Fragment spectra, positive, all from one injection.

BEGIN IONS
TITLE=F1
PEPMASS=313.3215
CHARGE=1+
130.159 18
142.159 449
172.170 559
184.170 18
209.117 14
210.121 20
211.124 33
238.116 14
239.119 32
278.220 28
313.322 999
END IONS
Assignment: C19H41N2O+; most likely C19H40N2O as [M+H]+. No structure assigned. Likely class: Carboxylic acids and derivatives. Confidence 0.99. tR 547 s.
Candidates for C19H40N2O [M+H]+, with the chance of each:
CCCCCCCCNCCC(=O)NCCCCCCCC (in silico), p=0.10
not listed, p=0.90
Assigned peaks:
313.322 = C19H41N2O+ precursor
172.170 = C10H22NO+
142.159 = C9H20N+

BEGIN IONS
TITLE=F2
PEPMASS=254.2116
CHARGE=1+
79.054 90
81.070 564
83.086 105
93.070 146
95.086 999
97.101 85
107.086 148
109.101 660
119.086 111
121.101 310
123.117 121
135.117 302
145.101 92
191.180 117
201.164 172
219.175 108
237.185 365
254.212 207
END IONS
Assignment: Composition C15H28NO2+; not identified further. Confidence 0.97. tR 548 s.
Assigned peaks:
254.212 = C15H28NO2+ precursor
237.185 = C15H25O2+ (NH3 lost)
219.175 = C15H23O+ (H2O + NH3 lost)
201.164 = C15H21+ (2 H2O + NH3 lost)
191.180 = C14H23+ (CH5NO2 lost)
135.117 = C10H15+
123.117 = C9H15+
121.101 = C9H13+
119.086 = C9H11+
109.101 = C8H13+
107.086 = C8H11+
97.101 = C7H13+
95.086 = C7H11+
93.070 = C7H9+
83.086 = C6H11+
81.070 = C6H9+
79.054 = C6H7+

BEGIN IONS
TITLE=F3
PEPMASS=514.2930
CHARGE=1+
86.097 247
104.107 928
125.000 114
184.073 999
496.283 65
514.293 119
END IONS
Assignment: [M+H]+ of LPC 18:5, C26H44NO7P (rule-based lipid annotation). tR 550 s.
Assigned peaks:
514.293 = C26H45NO7P+ precursor
496.283 = C26H43NO6P+ (H2O lost)
184.073 = C5H15NO4P+
125.000 = C2H6O4P+
104.107 = C5H14NO+
86.097 = C5H12N+

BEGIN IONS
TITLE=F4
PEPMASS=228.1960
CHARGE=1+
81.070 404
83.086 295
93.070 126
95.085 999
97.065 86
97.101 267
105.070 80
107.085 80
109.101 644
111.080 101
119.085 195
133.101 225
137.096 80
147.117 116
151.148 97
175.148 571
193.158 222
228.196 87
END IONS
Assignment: Composition C13H26NO2+; not identified further. Confidence 1.00. tR 550 s.
Assigned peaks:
228.196 = C13H26NO2+ precursor
193.158 = C13H21O+ (H2O + NH3 lost)
175.148 = C13H19+ (2 H2O + NH3 lost)
151.148 = C11H19+ (C2H7NO2 lost)
147.117 = C11H15+ (C2H11NO2 lost)
133.101 = C10H13+ (C3H13NO2 lost)
119.085 = C9H11+
111.080 = C7H11O+
109.101 = C8H13+
107.085 = C8H11+
105.070 = C8H9+
97.101 = C7H13+
97.065 = C6H9O+
95.085 = C7H11+
93.070 = C7H9+
83.086 = C6H11+
81.070 = C6H9+

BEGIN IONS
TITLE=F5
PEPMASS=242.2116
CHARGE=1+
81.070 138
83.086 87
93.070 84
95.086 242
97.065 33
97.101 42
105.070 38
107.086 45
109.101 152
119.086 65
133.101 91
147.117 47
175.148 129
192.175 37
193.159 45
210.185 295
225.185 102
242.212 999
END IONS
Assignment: Composition C14H28NO2+; not identified further. Confidence 1.00. tR 551 s.
Assigned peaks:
242.212 = C14H28NO2+ precursor
225.185 = C14H25O2+ (NH3 lost)
210.185 = C13H24NO+ (CH4O lost)
193.159 = C13H21O+ (CH7NO lost)
192.175 = C13H22N+ (CH6O2 lost)
175.148 = C13H19+ (CH9NO2 lost)
147.117 = C11H15+ (C3H13NO2 lost)
133.101 = C10H13+
119.086 = C9H11+
109.101 = C8H13+
107.086 = C8H11+
105.070 = C8H9+
97.101 = C7H13+
97.065 = C6H9O+
95.086 = C7H11+
93.070 = C7H9+
83.086 = C6H11+
81.070 = C6H9+

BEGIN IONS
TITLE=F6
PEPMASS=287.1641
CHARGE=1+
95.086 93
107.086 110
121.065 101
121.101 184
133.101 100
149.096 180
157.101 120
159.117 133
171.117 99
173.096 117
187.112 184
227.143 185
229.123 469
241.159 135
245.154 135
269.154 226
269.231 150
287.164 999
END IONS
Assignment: Composition C18H23O3+; not identified further. Confidence 1.00. tR 555 s.
Assigned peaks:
287.164 = C18H23O3+ precursor
269.154 = C18H21O2+ (H2O lost)
245.154 = C16H21O2+ (C2H2O lost)
241.159 = C17H21O+ (CH2O2 lost)
229.123 = C15H17O2+ (C3H6O lost)
227.143 = C16H19O+ (C2H4O2 lost)
187.112 = C13H15O+
173.096 = C12H13O+
171.117 = C13H15+
159.117 = C12H15+
157.101 = C12H13+
149.096 = C10H13O+
133.101 = C10H13+
121.101 = C9H13+
121.065 = C8H9O+
107.086 = C8H11+
95.086 = C7H11+

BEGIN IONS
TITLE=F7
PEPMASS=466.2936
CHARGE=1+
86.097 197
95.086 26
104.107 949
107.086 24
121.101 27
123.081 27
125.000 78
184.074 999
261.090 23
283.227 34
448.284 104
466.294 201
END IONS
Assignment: Fragments are those of a lysophosphatidylcholine. Mass fits LPC 14:1, C22H44NO7P, as [M+H]+. tR 556 s.
Assigned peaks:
466.294 = C22H45NO7P+ precursor
184.074 = C5H15NO4P+
125.000 = C2H6O4P+
104.107 = C5H14NO+
86.097 = C5H12N+

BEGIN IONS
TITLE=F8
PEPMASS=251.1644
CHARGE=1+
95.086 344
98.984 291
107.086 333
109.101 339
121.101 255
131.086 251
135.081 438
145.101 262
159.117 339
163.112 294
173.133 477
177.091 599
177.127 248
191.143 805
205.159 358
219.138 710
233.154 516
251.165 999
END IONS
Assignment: C15H23O3+; most likely C15H22O3 as [M+H]+. No structure assigned. Confidence 0.87. tR 558 s.
Assigned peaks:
251.165 = C15H23O3+ precursor
233.154 = C15H21O2+ (H2O lost)
219.138 = C14H19O2+ (CH4O lost)
205.159 = C14H21O+ (CH2O2 lost)
191.143 = C13H19O+ (C2H4O2 lost)
177.127 = C12H17O+ (C3H6O2 lost)
177.091 = C11H13O2+ (C4H10O lost)
173.133 = C13H17+ (C2H6O3 lost)
163.112 = C11H15O+ (C4H8O2 lost)
159.117 = C12H15+ (C3H8O3 lost)
145.101 = C11H13+
135.081 = C9H11O+
131.086 = C10H11+
121.101 = C9H13+
109.101 = C8H13+
107.086 = C8H11+
95.086 = C7H11+

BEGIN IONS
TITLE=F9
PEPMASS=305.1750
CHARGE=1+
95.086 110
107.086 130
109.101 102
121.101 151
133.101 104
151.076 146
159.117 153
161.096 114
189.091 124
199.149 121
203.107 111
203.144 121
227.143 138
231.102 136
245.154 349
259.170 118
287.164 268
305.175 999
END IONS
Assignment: Composition C18H25O4+; not identified further. Confidence 1.00. tR 558 s.
Assigned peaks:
305.175 = C18H25O4+ precursor
287.164 = C18H23O3+ (H2O lost)
259.170 = C17H23O2+ (CH2O2 lost)
245.154 = C16H21O2+ (C2H4O2 lost)
231.102 = C14H15O3+ (C4H10O lost)
227.143 = C16H19O+ (C2H6O3 lost)
203.144 = C14H19O+
203.107 = C13H15O2+
199.149 = C15H19+
189.091 = C12H13O2+
161.096 = C11H13O+
159.117 = C12H15+
151.076 = C9H11O2+
133.101 = C10H13+
121.101 = C9H13+
109.101 = C8H13+
107.086 = C8H11+
95.086 = C7H11+

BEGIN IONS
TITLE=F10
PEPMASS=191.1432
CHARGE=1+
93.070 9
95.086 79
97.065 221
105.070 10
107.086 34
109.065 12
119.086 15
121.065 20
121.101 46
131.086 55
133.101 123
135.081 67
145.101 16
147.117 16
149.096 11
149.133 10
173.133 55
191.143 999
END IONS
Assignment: Composition C13H19O+; not identified further. Confidence 1.00. tR 559 s.
Assigned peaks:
191.143 = C13H19O+ precursor
173.133 = C13H17+ (H2O lost)
149.133 = C11H17+ (C2H2O lost)
149.096 = C10H13O+ (C3H6 lost)
147.117 = C11H15+ (C2H4O lost)
145.101 = C11H13+ (C2H6O lost)
135.081 = C9H11O+ (C4H8 lost)
133.101 = C10H13+ (C3H6O lost)
131.086 = C10H11+ (C3H8O lost)
121.101 = C9H13+ (C4H6O lost)
121.065 = C8H9O+ (C5H10 lost)
119.086 = C9H11+ (C4H8O lost)
109.065 = C7H9O+ (C6H10 lost)
107.086 = C8H11+ (C5H8O lost)
105.070 = C8H9+ (C5H10O lost)
97.065 = C6H9O+ (C7H10 lost)
95.086 = C7H11+ (C6H8O lost)

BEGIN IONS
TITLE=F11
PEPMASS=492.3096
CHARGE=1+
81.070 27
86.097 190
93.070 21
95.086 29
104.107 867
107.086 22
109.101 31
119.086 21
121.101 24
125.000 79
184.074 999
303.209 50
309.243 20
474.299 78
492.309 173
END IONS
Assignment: lysophosphatidylcholine; LPC 16:2; C24H46NO7P; [M+H]+. tR 560 s.
Assigned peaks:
492.309 = C24H47NO7P+ precursor
474.299 = C24H45NO6P+ (H2O lost)
303.209 = C16H32O3P+
184.074 = C5H15NO4P+
125.000 = C2H6O4P+
104.107 = C5H14NO+
86.097 = C5H12N+

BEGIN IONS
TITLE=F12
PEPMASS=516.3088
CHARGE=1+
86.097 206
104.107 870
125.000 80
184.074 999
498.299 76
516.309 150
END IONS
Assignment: LPC 18:4, C26H46NO7P, [M+H]+; lysophosphatidylcholine by its class-specific fragments. tR 560 s.
Assigned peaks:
516.309 = C26H47NO7P+ precursor
498.299 = C26H45NO6P+ (H2O lost)
184.074 = C5H15NO4P+
125.000 = C2H6O4P+
104.107 = C5H14NO+
86.097 = C5H12N+

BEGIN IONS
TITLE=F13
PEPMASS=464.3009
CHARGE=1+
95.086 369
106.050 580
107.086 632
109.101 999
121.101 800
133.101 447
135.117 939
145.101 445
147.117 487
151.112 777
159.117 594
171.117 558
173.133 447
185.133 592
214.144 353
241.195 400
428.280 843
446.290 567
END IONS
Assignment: Composition C26H42NO6+; not identified further. Confidence 1.00. tR 563 s.
Assigned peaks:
446.290 = C26H40NO5+ (H2O lost)
428.280 = C26H38NO4+ (2 H2O lost)
241.195 = C18H25+
214.144 = C11H20NO3+
185.133 = C14H17+
173.133 = C13H17+
171.117 = C13H15+
159.117 = C12H15+
151.112 = C10H15O+
147.117 = C11H15+
145.101 = C11H13+
135.117 = C10H15+
133.101 = C10H13+
121.101 = C9H13+
109.101 = C8H13+
107.086 = C8H11+
106.050 = C3H8NO3+
95.086 = C7H11+

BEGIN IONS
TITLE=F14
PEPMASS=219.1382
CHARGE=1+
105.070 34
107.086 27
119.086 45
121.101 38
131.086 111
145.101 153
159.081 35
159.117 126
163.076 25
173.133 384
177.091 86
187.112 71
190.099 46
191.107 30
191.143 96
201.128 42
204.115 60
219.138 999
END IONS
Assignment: Composition C14H19O2+; not identified further. Confidence 1.00. tR 570 s.
Assigned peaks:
219.138 = C14H19O2+ precursor
204.115 = C13H16O2+•
201.128 = C14H17O+ (H2O lost)
191.143 = C13H19O+ (CO lost)
191.107 = C12H15O2+ (C2H4 lost)
190.099 = C12H14O2+•
187.112 = C13H15O+ (CH4O lost)
177.091 = C11H13O2+ (C3H6 lost)
173.133 = C13H17+ (CH2O2 lost)
163.076 = C10H11O2+ (C4H8 lost)
159.117 = C12H15+ (C2H4O2 lost)
159.081 = C11H11O+ (C3H8O lost)
145.101 = C11H13+ (C3H6O2 lost)
131.086 = C10H11+ (C4H8O2 lost)
121.101 = C9H13+ (C5H6O2 lost)
119.086 = C9H11+
107.086 = C8H11+
105.070 = C8H9+

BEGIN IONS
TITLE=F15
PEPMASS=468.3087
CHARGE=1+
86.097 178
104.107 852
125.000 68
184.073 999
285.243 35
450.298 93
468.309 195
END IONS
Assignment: [M+H]+ of LPC 14:0, C22H46NO7P (rule-based lipid annotation). The spectrum gives chain length, not branching or attachment site. tR 571 s.
Assigned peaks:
468.309 = C22H47NO7P+ precursor
450.298 = C22H45NO6P+ (H2O lost)
184.073 = C5H15NO4P+
125.000 = C2H6O4P+
104.107 = C5H14NO+
86.097 = C5H12N+

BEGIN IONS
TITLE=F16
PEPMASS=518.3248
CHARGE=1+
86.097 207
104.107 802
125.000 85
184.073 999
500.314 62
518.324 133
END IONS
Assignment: [M+H]+ of LPC 18:3, C26H48NO7P (rule-based lipid annotation). tR 574 s.
Assigned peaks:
518.324 = C26H49NO7P+ precursor
500.314 = C26H47NO6P+ (H2O lost)
184.073 = C5H15NO4P+
125.000 = C2H6O4P+
104.107 = C5H14NO+
86.097 = C5H12N+

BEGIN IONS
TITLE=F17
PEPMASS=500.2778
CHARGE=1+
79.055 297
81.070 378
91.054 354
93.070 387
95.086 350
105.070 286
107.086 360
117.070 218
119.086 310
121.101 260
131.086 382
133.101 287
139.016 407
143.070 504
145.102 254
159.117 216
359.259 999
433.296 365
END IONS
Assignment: [M+H]+ of LPE 20:5, C25H42NO7P (rule-based lipid annotation). tR 575 s.
Assigned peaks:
359.259 = C23H35O3+
159.117 = C12H15+
145.102 = C11H13+
143.070 = C7H11O3+
139.016 = C3H8O4P+
133.101 = C10H13+
131.086 = C10H11+
121.101 = C9H13+
119.086 = C9H11+
117.070 = C9H9+
107.086 = C8H11+
105.070 = C8H9+
95.086 = C7H11+
93.070 = C7H9+
91.054 = C7H7+
81.070 = C6H9+
79.055 = C6H7+

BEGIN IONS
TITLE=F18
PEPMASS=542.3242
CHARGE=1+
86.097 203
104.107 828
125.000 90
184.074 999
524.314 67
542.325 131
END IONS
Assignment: Lipid: LPC 20:5 (C28H48NO7P, [M+H]+). The chain is known only by its carbons and double bonds. tR 577 s.
Assigned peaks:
542.325 = C28H49NO7P+ precursor
524.314 = C28H47NO6P+ (H2O lost)
184.074 = C5H15NO4P+
125.000 = C2H6O4P+
104.107 = C5H14NO+
86.097 = C5H12N+

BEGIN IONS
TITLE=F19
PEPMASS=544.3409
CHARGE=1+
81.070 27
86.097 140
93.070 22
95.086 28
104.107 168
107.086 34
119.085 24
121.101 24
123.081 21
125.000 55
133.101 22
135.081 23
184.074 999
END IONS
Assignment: [M+H]+ of LPC 20:4, C28H50NO7P (rule-based lipid annotation). tR 589 s.
Assigned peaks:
184.074 = C5H15NO4P+
125.000 = C2H6O4P+
104.107 = C5H14NO+
86.097 = C5H12N+

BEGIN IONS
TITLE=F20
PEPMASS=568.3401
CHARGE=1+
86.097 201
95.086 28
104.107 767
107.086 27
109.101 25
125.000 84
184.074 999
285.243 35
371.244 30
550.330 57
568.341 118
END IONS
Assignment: [M+H]+ of LPC 22:6, C30H50NO7P (rule-based lipid annotation). tR 593 s.
Assigned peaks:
568.341 = C30H51NO7P+ precursor
550.330 = C30H49NO6P+ (H2O lost)
184.074 = C5H15NO4P+
125.000 = C2H6O4P+
104.107 = C5H14NO+
86.097 = C5H12N+

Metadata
Source given for the study: Ocean Environmental Samples
MS platform: Q Exactive
Method: Q Exactive
Study: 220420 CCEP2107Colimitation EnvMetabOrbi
